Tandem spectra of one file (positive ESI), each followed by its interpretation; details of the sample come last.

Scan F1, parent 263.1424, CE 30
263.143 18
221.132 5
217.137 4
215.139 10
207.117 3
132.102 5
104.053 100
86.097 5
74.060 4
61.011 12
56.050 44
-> Ion C11H23N2O3S+, likely [M+H]+ of C11H22N2O3S; structure open. Retention time: 222 s.
Peak assignments: 56.050: C3H6N+; 61.011: C2H5S+; 86.097: C5H12N+; 104.053: C4H10NS+; 132.102: C6H14NO2+; 215.139: C10H19N2O3+; 221.132: C9H21N2O2S+; 263.143: C11H23N2O3S+ precursor
Structure candidates for C11H22N2O3S [M+H]+, most likely first: methionylisoleucine, CCC(C)C(NC(=O)C(N)CCSC)C(=O)O 0.42; Met-Leu, CSCCC(N)C(=O)NC(CC(C)C)C(=O)O 0.17; something else 0.41

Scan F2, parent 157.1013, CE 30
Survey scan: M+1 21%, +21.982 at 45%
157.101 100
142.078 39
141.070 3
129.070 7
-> The ion is C12H13+. Retention time: 218 s.
Peak assignments: 129.070: C10H9+; 141.070: C11H9+; 142.078: C11H10+•; 157.101: C12H13+ precursor

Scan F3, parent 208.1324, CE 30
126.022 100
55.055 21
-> No confident match or formula. Retention time: 225 s.

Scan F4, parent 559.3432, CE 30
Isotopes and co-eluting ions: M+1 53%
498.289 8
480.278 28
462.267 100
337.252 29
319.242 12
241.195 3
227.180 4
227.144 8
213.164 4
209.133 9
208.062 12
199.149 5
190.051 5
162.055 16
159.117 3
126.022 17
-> Not annotated. Retention time: 226 s.

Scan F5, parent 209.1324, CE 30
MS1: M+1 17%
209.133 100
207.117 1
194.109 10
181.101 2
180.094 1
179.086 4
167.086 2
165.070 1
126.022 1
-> The ion is C16H17+. Retention time: 223 s.
Peak assignments: 165.070: C13H9+; 167.086: C13H11+; 179.086: C14H11+; 180.094: C14H12+•; 181.101: C14H13+; 194.109: C15H14+•; 209.133: C16H17+ precursor

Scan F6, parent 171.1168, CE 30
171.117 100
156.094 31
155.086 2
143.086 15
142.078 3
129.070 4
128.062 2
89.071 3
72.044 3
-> The ion is C13H15+. Retention time: 222 s.
Peak assignments: 129.070: C10H9+; 143.086: C11H11+; 155.086: C12H11+; 156.094: C12H12+•; 171.117: C13H15+ precursor

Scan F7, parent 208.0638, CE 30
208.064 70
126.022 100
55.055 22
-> The ion is C7H14NO4S+. Retention time: 222 s.
Peak assignments: 55.055: C4H7+; 126.022: C2H8NO3S+; 208.064: C7H14NO4S+ precursor
Structure candidates, most likely first: C=CCCC(=O)NCCS(=O)(=O)O as [M+H]+ (in silico) 0.08; 2-(4-hydroxypentanoylamino)ethanesulfonic acid, CC(O)CCC(=O)NCCS(=O)(=O)O as [M+H-H2O]+ 0.04; something else 0.88

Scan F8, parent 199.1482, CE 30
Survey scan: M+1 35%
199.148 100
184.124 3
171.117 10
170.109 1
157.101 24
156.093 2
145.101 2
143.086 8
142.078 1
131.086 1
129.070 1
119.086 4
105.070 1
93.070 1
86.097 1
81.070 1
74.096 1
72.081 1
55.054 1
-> The ion is C15H19+. Retention time: 219 s.
Peak assignments: 55.054: C4H7+; 93.070: C7H9+; 105.070: C8H9+; 119.086: C9H11+; 129.070: C10H9+; 131.086: C10H11+; 143.086: C11H11+; 145.101: C11H13+; 157.101: C12H13+; 171.117: C13H15+; 184.124: C14H16+•; 199.148: C15H19+ precursor

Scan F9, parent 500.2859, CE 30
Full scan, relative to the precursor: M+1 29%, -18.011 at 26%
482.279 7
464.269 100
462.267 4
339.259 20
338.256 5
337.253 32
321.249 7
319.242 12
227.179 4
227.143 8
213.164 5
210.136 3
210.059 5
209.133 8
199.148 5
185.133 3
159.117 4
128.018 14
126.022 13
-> Not annotated. Retention time: 220 s.

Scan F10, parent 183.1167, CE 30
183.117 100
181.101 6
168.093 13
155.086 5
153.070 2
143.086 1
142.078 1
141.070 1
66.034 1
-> The ion is C14H15+. Retention time: 218 s.
Peak assignments: 141.070: C11H9+; 143.086: C11H11+; 153.070: C12H9+; 155.086: C12H11+; 168.093: C13H12+•; 183.117: C14H15+ precursor

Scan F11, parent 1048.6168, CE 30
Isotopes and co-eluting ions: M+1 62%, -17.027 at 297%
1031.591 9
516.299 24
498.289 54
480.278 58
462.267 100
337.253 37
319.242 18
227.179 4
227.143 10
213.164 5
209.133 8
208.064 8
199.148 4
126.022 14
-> The ion is C52H94N3O14S2+. Another ion of the same compound would help confirm this. Retention time: 223 s.
Peak assignments: 126.022: C2H8NO3S+; 208.064: C7H14NO4S+; 213.164: C16H21+; 227.143: C16H19O+; 227.179: C17H23+; 480.278: C26H42NO5S+; 498.289: C26H44NO6S+; 516.299: C26H46NO7S+; 1031.591: C52H91N2O14S2+

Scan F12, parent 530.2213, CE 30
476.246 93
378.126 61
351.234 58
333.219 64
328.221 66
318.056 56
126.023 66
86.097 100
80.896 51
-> No annotation. Retention time: 218 s.

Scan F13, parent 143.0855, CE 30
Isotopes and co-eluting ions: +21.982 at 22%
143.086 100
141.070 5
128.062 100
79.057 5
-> The ion is C11H11+. Retention time: 221 s.
Peak assignments: 128.062: C10H8+•; 143.086: C11H11+ precursor

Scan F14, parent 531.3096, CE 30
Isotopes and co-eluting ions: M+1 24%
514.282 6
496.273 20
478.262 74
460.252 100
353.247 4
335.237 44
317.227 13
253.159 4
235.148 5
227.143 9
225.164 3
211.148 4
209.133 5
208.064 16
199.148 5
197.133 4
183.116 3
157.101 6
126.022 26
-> Ion C26H47N2O7S+, likely [M+NH4]+ of C26H43NO7S; structure open. Likely class: Steroids and steroid derivatives. Retention time: 229 s.
Peak assignments: 126.022: C2H8NO3S+; 157.101: C12H13+; 197.133: C15H17+; 199.148: C15H19+; 208.064: C7H14NO4S+; 227.143: C16H19O+; 460.252: C26H38NO4S+; 478.262: C26H40NO5S+; 496.273: C26H42NO6S+; 514.282: C26H44NO7S+
Structure candidates for C26H43NO7S [M+NH4]+, most likely first: 7-oxo-taurodeoxycholate, CC(CCC(=O)NCCS(=O)(=O)O)C1CCC2C3C(=O)CC4CC(O)CCC4(C)C3CC(O)C12C 0.44; something else 0.56

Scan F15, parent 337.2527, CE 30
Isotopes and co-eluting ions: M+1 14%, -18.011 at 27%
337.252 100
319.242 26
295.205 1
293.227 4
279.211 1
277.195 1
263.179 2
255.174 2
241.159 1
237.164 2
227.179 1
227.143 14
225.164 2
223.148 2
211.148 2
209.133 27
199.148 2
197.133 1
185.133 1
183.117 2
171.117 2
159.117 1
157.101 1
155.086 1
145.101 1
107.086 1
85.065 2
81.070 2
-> Tentative composition C24H33O+. Retention time: 224 s.
Peak assignments: 81.070: C6H9+; 85.065: C5H9O+; 107.086: C8H11+; 145.101: C11H13+; 155.086: C12H11+; 157.101: C12H13+; 159.117: C12H15+; 171.117: C13H15+; 183.117: C14H15+; 185.133: C14H17+; 197.133: C15H17+; 199.148: C15H19+; 209.133: C16H17+; 211.148: C16H19+; 223.148: C17H19+; 225.164: C17H21+; 227.143: C16H19O+; 227.179: C17H23+; 237.164: C18H21+; 241.159: C17H21O+; 255.174: C18H23O+; 263.179: C20H23+; 277.195: C21H25+; 279.211: C21H27+; 293.227: C22H29+; 295.205: C21H27O+; 319.242: C24H31+; 337.252: C24H33O+ precursor

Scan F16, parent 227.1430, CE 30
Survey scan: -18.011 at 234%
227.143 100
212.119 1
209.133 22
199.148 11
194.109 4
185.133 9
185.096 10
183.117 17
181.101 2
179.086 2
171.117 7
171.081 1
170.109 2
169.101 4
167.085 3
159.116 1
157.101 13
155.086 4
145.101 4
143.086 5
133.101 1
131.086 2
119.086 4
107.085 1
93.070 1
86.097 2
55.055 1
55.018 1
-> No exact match. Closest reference: Dehydrocostus lactone, C=C1C(=O)OC2C1CCC(=C)C1CCC(=C)C12 ([M+H-H2O]+ 213.1274), shifted by +14.0157 (+CH2). Ion formula C16H19O+. Probably one more CH2 (methylated form or homolog); the site is not known. The link is tentative. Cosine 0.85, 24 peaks. Retention time: 221 s.
Peak assignments: 55.018: C3H3O+; 55.055: C4H7+; 93.070: C7H9+; 107.085: C8H11+; 119.086: C9H11+; 131.086: C10H11+; 133.101: C10H13+; 143.086: C11H11+; 145.101: C11H13+; 155.086: C12H11+; 157.101: C12H13+; 167.085: C13H11+; 169.101: C13H13+; 171.081: C12H11O+; 171.117: C13H15+; 179.086: C14H11+; 181.101: C14H13+; 183.117: C14H15+; 185.096: C13H13O+; 185.133: C14H17+; 194.109: C15H14+•; 199.148: C15H19+; 209.133: C16H17+; 227.143: C16H19O+ precursor

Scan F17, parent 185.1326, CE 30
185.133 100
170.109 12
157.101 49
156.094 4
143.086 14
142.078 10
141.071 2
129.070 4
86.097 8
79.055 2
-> Formula only (level 4): ion C14H17+; adduct uncertain. Retention time: 225 s.
Peak assignments: 129.070: C10H9+; 142.078: C11H10+•; 143.086: C11H11+; 157.101: C12H13+; 170.109: C13H14+•; 185.133: C14H17+ precursor

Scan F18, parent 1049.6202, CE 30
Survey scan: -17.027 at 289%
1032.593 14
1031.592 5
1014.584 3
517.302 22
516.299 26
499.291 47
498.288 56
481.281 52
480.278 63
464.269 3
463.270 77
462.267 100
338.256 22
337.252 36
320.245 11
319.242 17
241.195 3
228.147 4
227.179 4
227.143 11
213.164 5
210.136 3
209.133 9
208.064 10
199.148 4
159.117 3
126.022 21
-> Unknown. Retention time: 228 s.

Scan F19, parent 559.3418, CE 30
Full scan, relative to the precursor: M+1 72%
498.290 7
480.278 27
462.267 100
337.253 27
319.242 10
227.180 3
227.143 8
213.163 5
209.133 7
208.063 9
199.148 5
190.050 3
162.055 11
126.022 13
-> Unknown. Retention time: 221 s.

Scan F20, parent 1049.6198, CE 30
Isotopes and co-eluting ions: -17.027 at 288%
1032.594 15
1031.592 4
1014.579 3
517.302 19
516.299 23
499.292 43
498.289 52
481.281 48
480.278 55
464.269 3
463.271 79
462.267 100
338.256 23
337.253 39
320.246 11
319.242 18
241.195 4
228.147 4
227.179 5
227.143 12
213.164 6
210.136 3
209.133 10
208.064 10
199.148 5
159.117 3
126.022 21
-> No annotation. Retention time: 223 s.

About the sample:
Instrument: Thermo Q Exactive HF hybrid Orbitrap
Run type: pooled QC
This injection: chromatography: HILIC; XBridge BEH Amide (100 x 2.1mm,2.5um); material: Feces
Project: Short-term alterations in dietary amino acids override host genetic susceptibility and reveal mechanisms of Salmonella Typhimurium small intestine colonization
Repository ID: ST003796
